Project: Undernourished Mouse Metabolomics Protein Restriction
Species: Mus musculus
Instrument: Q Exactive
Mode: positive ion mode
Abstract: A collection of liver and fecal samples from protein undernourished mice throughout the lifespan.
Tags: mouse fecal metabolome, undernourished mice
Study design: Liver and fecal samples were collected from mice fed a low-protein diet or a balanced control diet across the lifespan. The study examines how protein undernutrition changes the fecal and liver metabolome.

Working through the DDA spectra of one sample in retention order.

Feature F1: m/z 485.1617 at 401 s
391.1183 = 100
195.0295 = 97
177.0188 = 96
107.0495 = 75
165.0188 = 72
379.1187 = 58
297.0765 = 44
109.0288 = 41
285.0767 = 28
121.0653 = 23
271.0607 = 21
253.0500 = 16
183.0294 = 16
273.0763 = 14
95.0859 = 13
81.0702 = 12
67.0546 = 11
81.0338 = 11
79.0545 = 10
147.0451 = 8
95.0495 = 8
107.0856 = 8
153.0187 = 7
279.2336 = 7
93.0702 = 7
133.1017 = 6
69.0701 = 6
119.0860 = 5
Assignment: Likely formula C29H24O7 ([M+H]+, ion C29H25O7+). Class: Diarylheptanoids. Estimated probability 0.99.
Peaks:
  67.0546 = C5H7+
  69.0701 = C5H9+
  79.0545 = C6H7+
  81.0338 = C5H5O+
  81.0702 = C6H9+
  93.0702 = C7H9+
  95.0495 = C6H7O+
  95.0859 = C7H11+
  107.0495 = C7H7O+
  107.0856 = C8H11+
  109.0288 = C6H5O2+
  119.0860 = C9H11+
  121.0653 = C8H9O+
  133.1017 = C10H13+
  147.0451 = C9H7O2+
  153.0187 = C7H5O4+
  165.0188 = C8H5O4+
  177.0188 = C9H5O4+
  183.0294 = C8H7O5+
  195.0295 = C9H7O5+
  253.0500 = C15H9O4+
  271.0607 = C15H11O5+
  273.0763 = C15H13O5+
  285.0767 = C16H13O5+
  297.0765 = C17H13O5+ loss of C12H12O2
  379.1187 = C22H19O6+ loss of C7H6O
  391.1183 = C23H19O6+ loss of C6H6O

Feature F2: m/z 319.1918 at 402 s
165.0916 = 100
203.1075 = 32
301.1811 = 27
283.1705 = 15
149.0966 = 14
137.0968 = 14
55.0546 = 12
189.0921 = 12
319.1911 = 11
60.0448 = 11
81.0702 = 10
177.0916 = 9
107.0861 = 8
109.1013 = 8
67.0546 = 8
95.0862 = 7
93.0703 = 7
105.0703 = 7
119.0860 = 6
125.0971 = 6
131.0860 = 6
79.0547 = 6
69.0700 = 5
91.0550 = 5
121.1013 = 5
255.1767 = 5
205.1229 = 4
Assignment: The ion is C19H27O4+. Estimated probability 1.00.
Peaks:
  55.0546 = C4H7+
  67.0546 = C5H7+
  69.0700 = C5H9+
  79.0547 = C6H7+
  81.0702 = C6H9+
  91.0550 = C7H7+
  93.0703 = C7H9+
  95.0862 = C7H11+
  105.0703 = C8H9+
  107.0861 = C8H11+
  109.1013 = C8H13+
  119.0860 = C9H11+
  121.1013 = C9H13+ loss of C10H14O4
  125.0971 = C8H13O+ loss of C11H14O3
  131.0860 = C10H11+ loss of C9H16O4
  137.0968 = C9H13O+ loss of C10H14O3
  149.0966 = C10H13O+ loss of C9H14O3
  165.0916 = C10H13O2+ loss of C9H14O2
  177.0916 = C11H13O2+ loss of C8H14O2
  189.0921 = C12H13O2+ loss of C7H14O2
  203.1075 = C13H15O2+ loss of C6H12O2
  205.1229 = C13H17O2+ loss of C6H10O2
  255.1767 = C18H23O+ loss of CH2O2 + H2O
  283.1705 = C19H23O2+ loss of 2 H2O
  301.1811 = C19H25O3+ loss of H2O
  319.1911 = C19H27O4+ precursor

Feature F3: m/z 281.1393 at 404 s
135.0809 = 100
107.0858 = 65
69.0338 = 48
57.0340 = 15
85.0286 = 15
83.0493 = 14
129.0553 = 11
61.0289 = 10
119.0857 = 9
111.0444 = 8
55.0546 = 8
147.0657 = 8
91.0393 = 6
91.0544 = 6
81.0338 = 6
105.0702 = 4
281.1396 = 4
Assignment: The ion is C15H21O5+. Estimated probability 1.00.
Candidates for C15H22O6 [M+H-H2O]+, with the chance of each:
  Cc1ccc(C2OC(CO)C(O)C(C(O)CO)O2)cc1C (0.18)
  Cc1ccc(C2OCC(O)C(C(O)C(O)CO)O2)cc1C (0.08)
  not listed (0.74)
Peaks:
  55.0546 = C4H7+
  57.0340 = C3H5O+
  61.0289 = C2H5O2+
  69.0338 = C4H5O+
  81.0338 = C5H5O+
  83.0493 = C5H7O+ loss of C10H14O4
  85.0286 = C4H5O2+ loss of C11H16O3
  91.0393 = C3H7O3+ loss of C12H14O2
  91.0544 = C7H7+ loss of C8H14O5
  105.0702 = C8H9+ loss of C7H12O5
  107.0858 = C8H11+ loss of C7H10O5
  111.0444 = C6H7O2+ loss of C9H14O3
  119.0857 = C9H11+ loss of C6H10O5
  129.0553 = C6H9O3+ loss of C9H12O2
  135.0809 = C9H11O+ loss of C6H10O4
  147.0657 = C6H11O4+ loss of C9H10O
  281.1396 = C15H21O5+ precursor

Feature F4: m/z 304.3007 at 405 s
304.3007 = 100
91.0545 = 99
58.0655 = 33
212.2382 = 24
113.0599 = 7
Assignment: Benzododecinium, CCCCCCCCCCCC[N+](C)(C)Cc1ccccc1 or a close isomer (C21H38N, [M]+). Class: Benzene and substituted derivatives. Estimated probability 0.97.
Candidates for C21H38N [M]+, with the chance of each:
  Benzododecinium, CCCCCCCCCCCC[N+](C)(C)Cc1ccccc1 (0.97)
  not listed (0.03)
Peaks:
  58.0655 = C3H8N+
  91.0545 = C7H7+
  212.2382 = C14H30N+ loss of C7H8
  304.3007 = C21H38N+ precursor

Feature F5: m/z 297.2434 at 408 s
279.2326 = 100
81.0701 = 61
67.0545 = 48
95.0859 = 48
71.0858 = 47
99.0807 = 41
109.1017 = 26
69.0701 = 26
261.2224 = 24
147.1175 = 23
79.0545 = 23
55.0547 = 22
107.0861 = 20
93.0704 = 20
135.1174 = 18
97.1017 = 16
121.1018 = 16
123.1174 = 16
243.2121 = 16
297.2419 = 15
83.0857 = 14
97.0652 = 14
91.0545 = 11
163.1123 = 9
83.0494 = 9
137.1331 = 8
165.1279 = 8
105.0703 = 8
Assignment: The ion is C18H33O3+. Estimated probability 1.00.
Peaks:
  55.0547 = C4H7+
  67.0545 = C5H7+
  69.0701 = C5H9+
  71.0858 = C5H11+
  79.0545 = C6H7+
  81.0701 = C6H9+
  83.0494 = C5H7O+
  83.0857 = C6H11+
  91.0545 = C7H7+
  93.0704 = C7H9+
  95.0859 = C7H11+
  97.0652 = C6H9O+
  97.1017 = C7H13+
  99.0807 = C6H11O+ loss of C12H22O2
  105.0703 = C8H9+ loss of C10H24O3
  107.0861 = C8H11+ loss of C10H22O3
  109.1017 = C8H13+ loss of C10H20O3
  121.1018 = C9H13+ loss of C9H20O3
  123.1174 = C9H15+ loss of C9H18O3
  135.1174 = C10H15+ loss of C8H18O3
  137.1331 = C10H17+ loss of C8H16O3
  147.1175 = C11H15+ loss of C7H18O3
  163.1123 = C11H15O+ loss of C7H18O2
  165.1279 = C11H17O+ loss of C7H16O2
  243.2121 = C18H27+ loss of 3 H2O
  261.2224 = C18H29O+ loss of 2 H2O
  279.2326 = C18H31O2+ loss of H2O
  297.2419 = C18H33O3+ precursor

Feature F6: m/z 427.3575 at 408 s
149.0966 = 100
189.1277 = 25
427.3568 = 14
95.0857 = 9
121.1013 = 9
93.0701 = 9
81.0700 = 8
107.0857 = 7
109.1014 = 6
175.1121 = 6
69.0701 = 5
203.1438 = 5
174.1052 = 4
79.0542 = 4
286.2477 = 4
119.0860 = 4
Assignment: Best ion formula, uncertain: C29H47O2+. Estimated probability 0.86.
Candidates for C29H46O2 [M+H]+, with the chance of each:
  CC(C)=CCCC(C)=CCCC(C)CCCC1(C)CCc2c(C)c(O)c(C)c(C)c2O1 (0.30)
  C=CC(C(C)CCC=C(C)CCCC(C)C)C1(C)CCc2c(C)c(O)c(C)c(C)c2O1 (0.04)
  CC(=CCCC1(C)CCc2c(C)cc(C)c(C)c2O1)CCC=C(C)CCCC(C)CO (in silico) (0.04)
  not listed (0.62)
Peaks:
  69.0701 = C5H9+
  79.0542 = C6H7+
  81.0700 = C6H9+
  93.0701 = C7H9+
  95.0857 = C7H11+
  107.0857 = C8H11+
  109.1014 = C8H13+
  119.0860 = C9H11+
  121.1013 = C9H13+
  149.0966 = C10H13O+
  175.1121 = C12H15O+
  189.1277 = C13H17O+
  203.1438 = C14H19O+
  427.3568 = C29H47O2+ precursor

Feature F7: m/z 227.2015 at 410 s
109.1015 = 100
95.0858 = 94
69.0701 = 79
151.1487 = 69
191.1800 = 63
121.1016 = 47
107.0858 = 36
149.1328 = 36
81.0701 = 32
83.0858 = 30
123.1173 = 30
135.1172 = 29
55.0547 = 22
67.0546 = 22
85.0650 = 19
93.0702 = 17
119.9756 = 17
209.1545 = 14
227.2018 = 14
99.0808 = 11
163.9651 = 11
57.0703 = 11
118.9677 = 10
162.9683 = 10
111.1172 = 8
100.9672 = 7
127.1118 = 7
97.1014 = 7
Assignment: The ion is C14H27O2+. Estimated probability 1.00.
Peaks:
  55.0547 = C4H7+ loss of C10H20O2
  57.0703 = C4H9+ loss of C10H18O2
  67.0546 = C5H7+ loss of C9H20O2
  69.0701 = C5H9+ loss of C9H18O2
  81.0701 = C6H9+ loss of C8H18O2
  83.0858 = C6H11+ loss of C8H16O2
  85.0650 = C5H9O+ loss of C9H18O
  93.0702 = C7H9+ loss of C7H18O2
  95.0858 = C7H11+ loss of C7H16O2
  97.1014 = C7H13+ loss of C7H14O2
  99.0808 = C6H11O+ loss of C8H16O
  107.0858 = C8H11+ loss of C6H16O2
  109.1015 = C8H13+ loss of C6H14O2
  111.1172 = C8H15+ loss of C6H12O2
  121.1016 = C9H13+ loss of C5H14O2
  123.1173 = C9H15+ loss of C5H12O2
  127.1118 = C8H15O+ loss of C6H12O
  149.1328 = C11H17+ loss of C3H10O2
  151.1487 = C11H19+ loss of C3H8O2
  191.1800 = C14H23+ loss of 2 H2O
  227.2018 = C14H27O2+ precursor

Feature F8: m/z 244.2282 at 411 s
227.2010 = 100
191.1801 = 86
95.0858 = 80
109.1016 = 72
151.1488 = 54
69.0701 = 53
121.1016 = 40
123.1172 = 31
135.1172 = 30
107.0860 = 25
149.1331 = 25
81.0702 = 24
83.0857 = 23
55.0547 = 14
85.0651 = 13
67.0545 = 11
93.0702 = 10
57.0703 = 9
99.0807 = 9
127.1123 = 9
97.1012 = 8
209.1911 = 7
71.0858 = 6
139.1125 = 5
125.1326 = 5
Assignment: The ion is C14H30NO2+. This ion alone may not settle the call. Estimated probability 0.95.
Peaks:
  55.0547 = C4H7+ loss of C10H23NO2
  57.0703 = C4H9+ loss of C10H21NO2
  67.0545 = C5H7+ loss of C9H23NO2
  69.0701 = C5H9+ loss of C9H21NO2
  71.0858 = C5H11+ loss of C9H19NO2
  81.0702 = C6H9+ loss of C8H21NO2
  83.0857 = C6H11+ loss of C8H19NO2
  85.0651 = C5H9O+ loss of C9H21NO
  93.0702 = C7H9+ loss of C7H21NO2
  95.0858 = C7H11+ loss of C7H19NO2
  97.1012 = C7H13+ loss of C7H17NO2
  99.0807 = C6H11O+ loss of C8H19NO
  107.0860 = C8H11+ loss of C6H19NO2
  109.1016 = C8H13+ loss of C6H17NO2
  121.1016 = C9H13+ loss of C5H17NO2
  123.1172 = C9H15+ loss of C5H15NO2
  125.1326 = C9H17+ loss of C5H13NO2
  127.1123 = C8H15O+ loss of C6H15NO
  149.1331 = C11H17+ loss of C3H13NO2
  151.1488 = C11H19+ loss of C3H11NO2
  191.1801 = C14H23+ loss of 2 H2O + NH3
  209.1911 = C14H25O+ loss of H2O + NH3
  227.2010 = C14H27O2+ loss of NH3
